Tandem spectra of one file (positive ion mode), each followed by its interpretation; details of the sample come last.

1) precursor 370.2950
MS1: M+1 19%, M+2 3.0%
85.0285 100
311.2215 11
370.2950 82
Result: acylcarnitine; CAR 14:1; C21H39NO4; [M+H]+. RT = 51 s CE 30.
Assigned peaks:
  370.2950 = C21H40NO4+ (precursor)
  311.2215 = C18H31O4+ (loss of C3H9N)
  85.0285 = C4H5O2+

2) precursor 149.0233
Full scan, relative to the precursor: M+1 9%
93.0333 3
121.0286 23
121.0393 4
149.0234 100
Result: Ion formula C8H5O3+; adduct and structure open. RT = 51 s CE 30.
Assigned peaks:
  149.0234 = C8H5O3+ (precursor)
  121.0286 = C7H5O2+ (loss of CO)
  93.0333 = C6H5O+ (loss of C2O2)

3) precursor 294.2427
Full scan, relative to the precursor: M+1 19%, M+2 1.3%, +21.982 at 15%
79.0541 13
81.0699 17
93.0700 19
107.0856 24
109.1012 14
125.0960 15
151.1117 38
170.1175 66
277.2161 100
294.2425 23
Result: Ion formula C18H32NO2+; adduct and structure open. Likely class: Fatty Acyls. RT = 52 s CE 30.
Assigned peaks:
  294.2425 = C18H32NO2+ (precursor)
  277.2161 = C18H29O2+ (loss of NH3)
  170.1175 = C9H16NO2+
  151.1117 = C10H15O+
  125.0960 = C8H13O+
  109.1012 = C8H13+
  107.0856 = C8H11+
  93.0700 = C7H9+
  81.0699 = C6H9+
  79.0541 = C6H7+

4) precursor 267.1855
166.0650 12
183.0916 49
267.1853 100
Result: Ion formula C18H23N2+; adduct and structure open. RT = 52 s CE 30.
Assigned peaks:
  267.1853 = C18H23N2+ (precursor)
  183.0916 = C12H11N2+ (loss of C6H12)
  166.0650 = C12H8N+
Chance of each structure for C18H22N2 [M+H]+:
  CC(C)CC(C)N=C1C=CC(=Nc2ccccc2)C=C1 0.30
  CCC(C)C(C)N=C1C=CC(=Nc2ccccc2)C=C1 0.04
  something else 0.66

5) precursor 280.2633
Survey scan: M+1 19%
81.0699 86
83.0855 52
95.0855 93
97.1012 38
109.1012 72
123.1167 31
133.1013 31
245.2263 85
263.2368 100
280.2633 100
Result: Ion formula C18H34NO+; adduct and structure open. Likely class: Fatty Acyls. RT = 52 s CE 30.
Assigned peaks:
  280.2633 = C18H34NO+ (precursor)
  263.2368 = C18H31O+ (loss of NH3)
  245.2263 = C18H29+ (loss of H2O + NH3)
  133.1013 = C10H13+
  123.1167 = C9H15+
  109.1012 = C8H13+
  97.1012 = C7H13+
  95.0855 = C7H11+
  83.0855 = C6H11+
  81.0699 = C6H9+

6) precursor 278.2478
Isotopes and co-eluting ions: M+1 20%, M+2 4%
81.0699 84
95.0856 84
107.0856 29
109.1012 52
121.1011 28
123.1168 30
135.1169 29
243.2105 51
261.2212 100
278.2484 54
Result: Ion formula C18H32NO+; adduct and structure open. RT = 53 s CE 30.
Assigned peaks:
  278.2484 = C18H32NO+ (precursor)
  261.2212 = C18H29O+ (loss of NH3)
  243.2105 = C18H27+ (loss of H2O + NH3)
  135.1169 = C10H15+
  123.1168 = C9H15+
  121.1011 = C9H13+
  109.1012 = C8H13+
  107.0856 = C8H11+
  95.0856 = C7H11+
  81.0699 = C6H9+

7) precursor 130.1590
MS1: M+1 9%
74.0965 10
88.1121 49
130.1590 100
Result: Ion formula C8H20N+; adduct and structure open. Likely class: Organonitrogen compounds. RT = 53 s CE 30.
Assigned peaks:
  130.1590 = C8H20N+ (precursor)
  88.1121 = C5H14N+ (loss of C3H6)
  74.0965 = C4H12N+ (loss of C4H8)

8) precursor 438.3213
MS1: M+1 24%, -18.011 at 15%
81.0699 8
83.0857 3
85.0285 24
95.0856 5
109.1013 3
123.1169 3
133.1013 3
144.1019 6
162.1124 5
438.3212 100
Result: [M+H]+ of CAR 18:3;O, C25H43NO5 (rule-based lipid annotation). RT = 53 s CE 30.
Assigned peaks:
  438.3212 = C25H44NO5+ (precursor)
  162.1124 = C7H16NO3+
  144.1019 = C7H14NO2+
  133.1013 = C10H13+
  123.1169 = C9H15+
  109.1013 = C8H13+
  95.0856 = C7H11+
  85.0285 = C4H5O2+
  83.0857 = C6H11+
  81.0699 = C6H9+

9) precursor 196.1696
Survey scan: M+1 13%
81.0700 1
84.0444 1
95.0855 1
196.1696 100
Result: Ion formula C12H22NO+; adduct and structure open. RT = 53 s CE 30.
Assigned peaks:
  196.1696 = C12H22NO+ (precursor)
  95.0855 = C7H11+
  84.0444 = C4H6NO+
  81.0700 = C6H9+

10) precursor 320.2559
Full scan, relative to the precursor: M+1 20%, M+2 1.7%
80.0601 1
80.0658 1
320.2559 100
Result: Ion formula C18H35NNaO2+; adduct and structure open. Likely class: Fatty Acyls. Another ion of the same compound would help confirm this. RT = 54 s CE 30.

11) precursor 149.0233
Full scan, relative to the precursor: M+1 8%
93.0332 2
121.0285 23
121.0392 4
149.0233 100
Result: Ion formula C8H5O3+; adduct and structure open. May be an in-source fragment. RT = 54 s CE 30.
Assigned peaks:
  149.0233 = C8H5O3+ (precursor)
  121.0285 = C7H5O2+ (loss of CO)
  93.0332 = C6H5O+ (loss of C2O2)

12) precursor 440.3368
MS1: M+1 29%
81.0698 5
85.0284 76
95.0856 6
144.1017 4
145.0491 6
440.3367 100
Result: Lipid: CAR 18:2;O (C25H45NO5, [M+H]+). RT = 54 s CE 30.
Assigned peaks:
  440.3367 = C25H46NO5+ (precursor)
  145.0491 = C6H9O4+
  144.1017 = C7H14NO2+
  95.0856 = C7H11+
  85.0284 = C4H5O2+
  81.0698 = C6H9+

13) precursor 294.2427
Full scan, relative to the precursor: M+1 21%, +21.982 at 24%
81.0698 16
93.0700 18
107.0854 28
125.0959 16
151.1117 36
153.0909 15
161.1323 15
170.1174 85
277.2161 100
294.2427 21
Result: Ion formula C18H32NO2+; adduct and structure open. Likely class: Fatty Acyls. RT = 54 s CE 30.
Assigned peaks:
  294.2427 = C18H32NO2+ (precursor)
  277.2161 = C18H29O2+ (loss of NH3)
  170.1174 = C9H16NO2+
  161.1323 = C12H17+
  153.0909 = C9H13O2+
  151.1117 = C10H15O+
  125.0959 = C8H13O+
  107.0854 = C8H11+
  93.0700 = C7H9+
  81.0698 = C6H9+

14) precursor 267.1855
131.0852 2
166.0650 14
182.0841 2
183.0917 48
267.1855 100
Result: Ion formula C18H23N2+; adduct and structure open. RT = 54 s CE 30.
Assigned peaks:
  267.1855 = C18H23N2+ (precursor)
  183.0917 = C12H11N2+ (loss of C6H12)
  166.0650 = C12H8N+
  131.0852 = C10H11+
Chance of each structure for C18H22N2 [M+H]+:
  CC(C)CC(C)N=C1C=CC(=Nc2ccccc2)C=C1 0.30
  CCC(C)C(C)N=C1C=CC(=Nc2ccccc2)C=C1 0.04
  something else 0.66

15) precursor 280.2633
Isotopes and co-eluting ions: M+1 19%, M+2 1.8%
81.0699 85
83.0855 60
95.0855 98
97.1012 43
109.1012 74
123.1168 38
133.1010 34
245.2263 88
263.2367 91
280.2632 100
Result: Ion formula C18H34NO+; adduct and structure open. Likely class: Fatty Acyls. RT = 55 s CE 30.
Assigned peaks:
  280.2632 = C18H34NO+ (precursor)
  263.2367 = C18H31O+ (loss of NH3)
  245.2263 = C18H29+ (loss of H2O + NH3)
  133.1010 = C10H13+
  123.1168 = C9H15+
  109.1012 = C8H13+
  97.1012 = C7H13+
  95.0855 = C7H11+
  83.0855 = C6H11+
  81.0699 = C6H9+

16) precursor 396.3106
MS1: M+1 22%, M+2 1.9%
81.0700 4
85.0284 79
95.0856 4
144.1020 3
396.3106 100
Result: CAR 16:2, C23H41NO4, [M+H]+; acylcarnitine by its class-specific fragments. RT = 55 s CE 30.
Assigned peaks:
  396.3106 = C23H42NO4+ (precursor)
  144.1020 = C7H14NO2+
  95.0856 = C7H11+
  85.0284 = C4H5O2+
  81.0700 = C6H9+

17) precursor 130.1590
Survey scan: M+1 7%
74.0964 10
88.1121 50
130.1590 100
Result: Ion formula C8H20N+; adduct and structure open. Likely class: Organonitrogen compounds. RT = 55 s CE 30.
Assigned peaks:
  130.1590 = C8H20N+ (precursor)
  88.1121 = C5H14N+ (loss of C3H6)
  74.0964 = C4H12N+ (loss of C4H8)

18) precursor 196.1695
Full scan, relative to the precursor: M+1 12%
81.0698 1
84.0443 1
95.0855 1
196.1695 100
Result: Ion formula C12H22NO+; adduct and structure open. RT = 56 s CE 30.
Assigned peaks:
  196.1695 = C12H22NO+ (precursor)
  95.0855 = C7H11+
  84.0443 = C4H6NO+
  81.0698 = C6H9+

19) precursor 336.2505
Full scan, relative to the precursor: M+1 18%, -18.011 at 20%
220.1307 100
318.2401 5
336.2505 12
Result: Ion formula C18H35NNaO3+; adduct and structure open. Another ion of the same compound would help confirm this. RT = 56 s CE 30.
Assigned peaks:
  336.2505 = C18H35NNaO3+ (precursor)
  318.2401 = C18H33NNaO2+ (loss of H2O)
  220.1307 = C11H19NNaO2+

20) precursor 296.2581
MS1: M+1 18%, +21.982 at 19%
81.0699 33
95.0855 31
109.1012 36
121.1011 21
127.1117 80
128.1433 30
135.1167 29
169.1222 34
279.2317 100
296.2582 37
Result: Ion formula C18H34NO2+; adduct and structure open. RT = 57 s CE 30.
Assigned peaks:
  296.2582 = C18H34NO2+ (precursor)
  279.2317 = C18H31O2+ (loss of NH3)
  169.1222 = C10H17O2+
  135.1167 = C10H15+
  128.1433 = C8H18N+
  127.1117 = C8H15O+
  121.1011 = C9H13+
  109.1012 = C8H13+
  95.0855 = C7H11+
  81.0699 = C6H9+

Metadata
Organism: Homo sapiens
Instrument: Thermo Q Exactive HF hybrid Orbitrap
Sample: genotype: HADHA knockout; material: iPSC-derived cardiomyocytes; treatment: fatty acid supplementation; method: reversed phase C18, positive mode; mass range: lowmz; time: 6 days
Title: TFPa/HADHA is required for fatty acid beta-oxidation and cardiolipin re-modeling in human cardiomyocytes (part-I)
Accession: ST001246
